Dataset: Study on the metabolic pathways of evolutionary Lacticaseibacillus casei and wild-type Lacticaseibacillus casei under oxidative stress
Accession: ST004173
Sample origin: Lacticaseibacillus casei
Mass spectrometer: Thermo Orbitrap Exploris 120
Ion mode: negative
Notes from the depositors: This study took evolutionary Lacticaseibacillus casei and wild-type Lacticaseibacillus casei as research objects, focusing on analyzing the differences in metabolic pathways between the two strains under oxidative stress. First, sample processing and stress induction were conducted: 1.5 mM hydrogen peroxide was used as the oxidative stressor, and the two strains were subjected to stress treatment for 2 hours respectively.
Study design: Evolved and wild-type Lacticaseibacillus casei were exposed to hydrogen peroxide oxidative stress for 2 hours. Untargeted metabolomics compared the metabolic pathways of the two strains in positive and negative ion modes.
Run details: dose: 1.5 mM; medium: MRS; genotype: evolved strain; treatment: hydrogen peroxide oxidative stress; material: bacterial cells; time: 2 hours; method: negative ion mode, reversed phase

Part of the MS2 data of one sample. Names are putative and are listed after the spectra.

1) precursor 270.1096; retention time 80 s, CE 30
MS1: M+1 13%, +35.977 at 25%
88.0404;1.00 <C3H6NO2->
89.0244;0.10 <C3H5O3->
90.0280;0.05
127.0516;0.05 <C5H7N2O2->
128.0353;0.04
137.0725;0.04
138.0562;0.06 <C7H8NO2->
155.0828;0.13 <C7H11N2O2->
181.0619;0.55 <C8H9N2O3->
208.1086;0.04
226.1201;0.17 <C10H16N3O3->
270.1096;0.38 <C11H16N3O5- (precursor)>
2) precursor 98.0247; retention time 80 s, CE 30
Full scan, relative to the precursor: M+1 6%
55.0190;0.05 <C3H3O->
71.0139;0.04 <C3H3O2->
98.0248;1.00 <C4H4NO2- (precursor)>
3) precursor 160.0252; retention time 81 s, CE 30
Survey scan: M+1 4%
41.9814;0.04
57.0347;0.09 <C3H5O->
59.0139;0.39 <C2H3O2->
71.0138;0.79 <C3H3O2->
73.0295;0.69 <C3H5O2->
81.0351;0.04
83.0142;0.04 <C4H3O2->
85.0295;0.19 <C4H5O2->
87.0090;0.04 <C3H3O3->
88.0408;0.06 <C3H6NO2->
89.0249;0.11 <C3H5O3->
98.0247;1.00 <C4H4NO2->
99.0455;0.08
101.0245;0.08 <C4H5O3->
113.0246;0.12
116.0365;0.05
131.0353;0.09
160.0274;0.20
4) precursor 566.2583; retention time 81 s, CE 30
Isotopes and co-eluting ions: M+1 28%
62.9186;0.04
110.0246;0.11 <C5H4NO2->
127.0513;0.13 <C5H7N2O2->
128.0352;0.03 <C5H6NO3->
145.0620;0.08 <C5H9N2O3->
153.0669;0.31 <C7H9N2O2->
198.1244;0.06 <C9H16N3O2->
212.1049;0.02 <C9H14N3O3->
214.1198;0.04 <C9H16N3O3->
224.1035;0.04 <C10H14N3O3->
240.1363;0.02 <C11H18N3O3->
242.1145;0.24 <C10H16N3O4->
266.1158;0.02 <C13H12N7->
368.1945;0.08 <C16H26N5O5->
412.1846;0.03 <C17H26N5O7->
420.1888;0.20 <C19H26N5O6->
548.2482;0.03 <C24H34N7O8->
566.2581;1.00 <C24H36N7O9- (precursor)>
5) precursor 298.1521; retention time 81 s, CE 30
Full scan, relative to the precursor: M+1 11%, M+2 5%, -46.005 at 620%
78.9592;0.12
97.8710;0.09
178.0512;0.30 <C9H8NO3->
210.1250;0.50 <C10H16N3O2->
235.1200;0.09 <C11H15N4O2->
252.1469;1.00 <C11H18N5O2->
6) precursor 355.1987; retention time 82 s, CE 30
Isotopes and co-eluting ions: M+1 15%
145.0983;1.00 <C6H13N2O2->
166.0875;0.04
209.0932;0.41 <C10H13N2O3->
212.1403;0.04 <C10H18N3O2->
226.9554;0.03
311.2088;0.25 <C15H27N4O3->
355.1984;0.50 <C16H27N4O5- (precursor)>
7) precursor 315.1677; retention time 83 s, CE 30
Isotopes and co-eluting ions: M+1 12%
87.0563;0.18 <C3H7N2O->
88.0404;0.28 <C3H6NO2->
101.0720;0.08 <C4H9N2O->
127.0514;0.63 <C5H7N2O2->
128.0354;0.07 <C5H6NO3->
130.0874;0.30 <C6H12NO2->
143.1191;0.09 <C7H15N2O->
145.0619;0.64 <C5H9N2O3->
151.0516;0.11 <C7H7N2O2->
169.0983;0.27 <C8H13N2O2->
184.1091;0.10 <C8H14N3O2->
200.1400;0.12 <C9H18N3O2->
214.1567;0.17 <C10H20N3O2->
253.1668;0.27 <C12H21N4O2->
271.1778;0.30 <C12H23N4O3->
271.2147;0.29
297.1564;0.10 <C13H21N4O4->
315.1676;1.00 <C13H23N4O5- (precursor)>
8) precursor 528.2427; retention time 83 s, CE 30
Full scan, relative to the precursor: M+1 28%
74.0249;0.04 <C2H4NO2->
144.0776;0.06 <C5H10N3O2->
242.1139;0.08 <C10H16N3O4->
258.1221;0.07
281.1263;0.03
299.1369;0.05 <C12H19N4O5->
312.1673;0.03
409.1842;0.08 <C17H25N6O6->
484.2165;1.00 <C19H30N7O8->
485.2166;0.04
510.2294;0.03
528.2422;0.19 <C21H34N7O9- (precursor)>
9) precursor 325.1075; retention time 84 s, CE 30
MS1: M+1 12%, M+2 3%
73.9481;0.01
111.0197;0.01 <C4H3N2O2->
124.0077;0.03 <C2H6NO3S->
195.0444;0.02 <C5H11N2O4S->
211.0006;0.01
223.0396;0.03 <C6H11N2O5S->
325.1075;1.00 <C11H21N2O7S- (precursor)>
10) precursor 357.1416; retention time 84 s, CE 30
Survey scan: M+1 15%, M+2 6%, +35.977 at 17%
88.0405;0.08 <C3H6NO2->
127.0513;0.52 <C5H7N2O2->
128.0355;0.04
145.0618;0.21 <C5H9N2O3->
155.0831;0.04
167.0463;0.20 <C7H7N2O3->
180.0780;0.04 <C8H10N3O2->
185.0576;0.03
212.1046;0.04
224.0676;0.10 <C9H10N3O4->
269.1263;0.06 <C11H17N4O4->
313.1153;1.00 <C12H17N4O6->
327.1696;0.05
11) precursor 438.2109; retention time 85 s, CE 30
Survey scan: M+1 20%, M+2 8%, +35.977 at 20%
124.0405;0.03 <C6H6NO2->
127.0516;0.05 <C5H7N2O2->
128.0350;0.03 <C5H6NO3->
131.0827;0.05 <C5H11N2O2->
153.0672;0.05 <C7H9N2O2->
167.0464;0.12 <C7H7N2O3->
173.1044;0.15 <C6H13N4O2->
185.0565;0.03 <C7H9N2O4->
198.1251;0.07 <C9H16N3O2->
203.1040;0.04 <C8H15N2O4->
228.1352;0.11 <C10H18N3O3->
240.1467;0.11 <C10H18N5O2->
264.0993;0.10 <C12H14N3O4->
270.1573;0.51 <C11H20N5O3->
378.1760;0.04
396.1897;0.27 <C17H26N5O6->
421.1830;0.04 <C18H25N6O6->
438.2106;1.00 <C18H28N7O6- (precursor)>
12) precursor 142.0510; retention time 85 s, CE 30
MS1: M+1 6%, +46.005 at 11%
71.0138;0.02 <C3H3O2->
85.0293;0.02 <C4H5O2->
87.0089;0.01 <C3H3O3->
98.0614;0.01 <C5H8NO->
99.0447;0.01 <C5H7O2->
100.0405;0.01 <C4H6NO2->
112.0405;0.01 <C5H6NO2->
142.0510;1.00 <C6H8NO3- (precursor)>
13) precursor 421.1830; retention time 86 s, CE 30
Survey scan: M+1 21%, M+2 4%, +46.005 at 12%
96.9604;0.05
102.0562;0.04 <C4H8NO2->
128.0352;0.71 <C5H6NO3->
130.0873;0.40 <C6H12NO2->
146.0459;0.14 <C5H8NO4->
154.0629;0.05
202.1087;0.08 <C9H16NO4->
215.1396;0.19 <C10H19N2O3->
226.9518;0.04
241.1187;0.16 <C11H17N2O4->
259.1299;0.96 <C11H19N2O5->
301.1422;0.12
324.1216;0.04
331.1513;1.00 <C14H23N2O7->
361.1612;0.05 <C15H25N2O8->
421.1814;0.09 <C17H29N2O10- (precursor)>
14) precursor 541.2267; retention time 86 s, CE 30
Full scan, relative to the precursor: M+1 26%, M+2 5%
74.0247;0.17 <C2H4NO2->
88.0404;0.04 <C3H6NO2->
110.0247;0.04 <C5H4NO2->
128.0353;0.17 <C5H6NO3->
185.0573;0.20
185.0929;0.18 <C8H13N2O3->
187.0725;0.07 <C7H11N2O4->
223.0725;0.05 <C10H11N2O4->
226.0835;0.04 <C9H12N3O4->
244.0939;0.05 <C9H14N3O5->
298.1046;0.04 <C12H16N3O6->
315.1311;0.17 <C12H19N4O6->
355.1638;0.80 <C17H25NO7-•>
373.1361;0.11 <C14H21N4O8->
382.1730;0.04
426.1626;0.09 <C17H24N5O8->
523.2163;0.09 <C22H31N6O9->
541.2268;1.00 <C22H33N6O10- (precursor)>
15) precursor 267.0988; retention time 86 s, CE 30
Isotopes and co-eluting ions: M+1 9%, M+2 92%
73.0407;0.43 <C2H5N2O->
80.9646;0.03
87.0088;0.06 <C3H3O3->
89.0247;0.06 <C3H5O3->
103.0515;0.05 <C3H7N2O2->
119.0505;0.07 <C8H7O->
131.0460;0.20 <C4H7N2O3->
135.0312;0.79
151.0268;0.03
154.0160;0.04
163.0408;0.07 <C9H7O3->
180.0670;0.45 <C9H10NO3->
193.0984;0.62 <C10H13N2O2->
205.1001;0.03
237.0882;1.00 <C11H13N2O4->
237.1183;0.03
249.0886;0.03
267.1005;0.35 <C12H15N2O5- (precursor)>
16) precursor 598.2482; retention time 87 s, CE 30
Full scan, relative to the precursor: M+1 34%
74.0247;0.07 <C2H4NO2->
110.0246;0.03 <C5H4NO2->
128.0353;0.18 <C5H6NO3->
185.0568;0.19 <C7H9N2O4->
198.1248;0.03 <C9H16N3O2->
242.1147;0.12 <C10H16N3O4->
244.0940;0.02 <C9H14N3O5->
355.1198;0.03
368.1953;0.03
372.1523;0.04
373.1340;0.02
412.1843;0.58 <C17H26N5O7->
479.2260;0.15
483.2285;0.03
523.2161;0.17 <C22H31N6O9->
568.2425;0.03
580.2379;0.12 <C24H34N7O10->
598.2478;1.00 <C24H36N7O11- (precursor)>
17) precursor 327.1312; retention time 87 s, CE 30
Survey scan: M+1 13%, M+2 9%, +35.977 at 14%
88.0404;0.13 <C3H6NO2->
127.0513;0.16 <C5H7N2O2->
128.0354;1.00 <C5H6NO3->
145.0617;0.03
199.0721;0.07 <C8H11N2O4->
238.0832;0.06 <C10H12N3O4->
239.0673;0.12 <C10H11N2O5->
266.1137;0.08 <C12H16N3O4->
310.1053;0.03
327.1299;0.04 <C13H19N4O6- (precursor)>
18) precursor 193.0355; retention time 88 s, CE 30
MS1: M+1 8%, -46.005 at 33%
44.9982;1.00 <CHO2->
57.0346;0.07 <C3H5O->
85.0296;0.28 <C4H5O2->
87.0087;0.43 <C3H3O3->
89.0132;0.14
92.0471;0.07
99.0092;0.08 <C4H3O3->
102.9335;0.11
111.0086;0.61 <C5H3O3->
112.0122;0.13
113.0136;0.45
118.8993;0.13
129.0193;0.19 <C5H5O4->
147.0305;0.17 <C5H7O5->
148.9005;0.12
163.0326;0.07
164.8961;0.14
193.0374;0.08 <C6H9O7- (precursor)>
19) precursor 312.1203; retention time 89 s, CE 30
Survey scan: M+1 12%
74.0247;1.00 <C2H4NO2->
104.0352;0.23 <C3H6NO3->
111.0200;0.05 <C4H3N2O2->
114.0564;0.06 <C5H8NO2->
125.8736;0.07
128.0354;0.10 <C5H6NO3->
141.0667;0.18 <C6H9N2O2->
163.0880;0.09 <C9H11N2O->
179.0462;0.21 <C8H7N2O3->
181.0982;0.25 <C9H13N2O2->
207.0777;0.28 <C10H11N2O3->
225.0884;0.09 <C10H13N2O4->
238.1206;0.06 <C11H16N3O3->
250.1201;0.18 <C12H16N3O3->
268.0105;0.11
268.1321;0.05
282.1096;0.53 <C12H16N3O5->
312.1200;0.24 <C13H18N3O6- (precursor)>
20) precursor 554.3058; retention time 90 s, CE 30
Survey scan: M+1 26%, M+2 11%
114.0568;0.01 <C5H8NO2->
131.0827;0.02 <C5H11N2O2->
144.0781;0.04 <C5H10N3O2->
152.0719;0.01 <C8H10NO2->
153.0666;0.01 <C7H9N2O2->
173.1049;0.05 <C6H13N4O2->
228.1361;0.03 <C10H18N3O3->
243.1468;0.03 <C10H19N4O3->
270.1573;0.16 <C11H20N5O3->
283.1895;0.02 <C12H23N6O2->
327.1808;0.03
354.2137;0.01
494.2730;0.02 <C22H36N7O6->
510.3174;0.01 <C22H40N9O5->
512.2848;0.14 <C22H38N7O7->
524.2141;0.03
537.2786;0.03 <C23H37N8O7->
554.3072;1.00 <C23H40N9O7- (precursor)>

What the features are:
1 (270.1096): Ion formula C11H16N3O5-; adduct and structure open. (p = 1.00)
2 (98.0247): Ion C4H4NO2-, likely [M-H]- of C4H5NO2; structure open.
3 (160.0252): Ion formula C5H6NO5-; adduct and structure open. (p = 0.99)
4 (566.2583): Ion C24H36N7O9-, likely [M-H]- of C24H37N7O9; structure open. Likely class: Polypeptides.
5 (298.1521): Ion formula C12H20N5O4-; adduct and structure open.
6 (355.1987): Ion formula C16H27N4O5-; adduct and structure open. Likely class: Polypeptides.
7 (315.1677): Ion formula C13H23N4O5-; adduct and structure open. (p = 1.00)
8 (528.2427): Ion C21H34N7O9-, likely [M-H]- of C21H35N7O9; structure open. Likely class: Polypeptides. (p = 0.98)
9 (325.1075): Ion formula C11H21N2O7S-; adduct and structure open. Likely class: Carboxylic acids and derivatives.
10 (357.1416): Ion C14H21N4O7-, likely [M-H]- of C14H22N4O7; structure open. Likely class: Polypeptides.
Chance of each structure for C14H22N4O7 [M-H]-: CC(NC(=O)C(NC(=O)CNC(=O)C1CCC(=O)N1)C(C)O)C(=O)O (in silico), p=0.14; CC(NC(=O)CNC(=O)C(NC(=O)C1CCC(=O)N1)C(C)O)C(=O)O (in silico), p=0.03; other, p=0.83
11 (438.2109): Ion C18H28N7O6-, likely [M-H]- of C18H29N7O6; structure open. Likely class: Polypeptides.
Chance of each structure for C18H29N7O6 [M-H]-: N=C(N)NCCCC(NC(=O)C1CCCN1C(=O)CNC(=O)C1CCC(=O)N1)C(=O)O (in silico), p=0.19; other, p=0.81
12 (142.0510): Ion C6H8NO3-, likely [M-H]- of C6H9NO3; structure open. (p = 0.89)
13 (421.1830): Ion C17H29N2O10-, likely [M-H]- of C17H30N2O10; structure open. Likely class: Carboxylic acids and derivatives.
Chance of each structure for C17H30N2O10 [M-H]-: N-Fructosyl isoleucylglutamate, CCC(C)C(NCC1(O)OCC(O)C(O)C1O)C(=O)NC(CCC(=O)O)C(=O)O, p=0.09; CC(C)CC(NCC(=O)C(O)C(O)C(O)CO)C(=O)NC(CCC(=O)O)C(=O)O (in silico), p=0.06; CCC(C)C(NCC(=O)C(O)C(O)C(O)CO)C(=O)NC(CCC(=O)O)C(=O)O (in silico), p=0.04; CCC(C)C(NC1(CO)OCC(O)C(O)C1O)C(=O)NC(CCC(=O)O)C(=O)O, p=0.04; other, p=0.77
14 (541.2267): Ion formula C22H33N6O10-; adduct and structure open.
15 (267.0988): Ion formula C12H15N2O5-; adduct and structure open. Likely class: Carboxylic acids and derivatives. May be an in-source fragment.
16 (598.2482): Ion C24H36N7O11-, likely [M-H]- of C24H37N7O11; structure open.
17 (327.1312): Ion formula C13H19N4O6-; adduct and structure open. (p = 0.97).
Chance of each structure for C13H20N4O6 [M-H]-: Eisenin, CC(NC(=O)C(CCC(N)=O)NC(=O)C1CCC(=O)N1)C(=O)O, p=0.10; other, p=0.90
18 (193.0355): Ion formula C6H9O7-; adduct and structure open.
19 (312.1203): Ion C13H18N3O6-, likely [M-H]- of C13H19N3O6; structure open. (p = 0.99).
Chance of each structure for C13H19N3O6 [M-H]-: O=C1CCC(C(=O)N2CCCC2C(=O)NC(CO)C(=O)O)N1 (in silico), p=0.14; O=C(CCC1NC(=O)C2CCCN2C1=O)NC(CO)C(=O)O (in silico), p=0.06; other, p=0.80
20 (554.3058): Ion C23H40N9O7-, likely [M-H]- of C23H41N9O7; structure open. Likely class: Polypeptides. (p = 0.98)
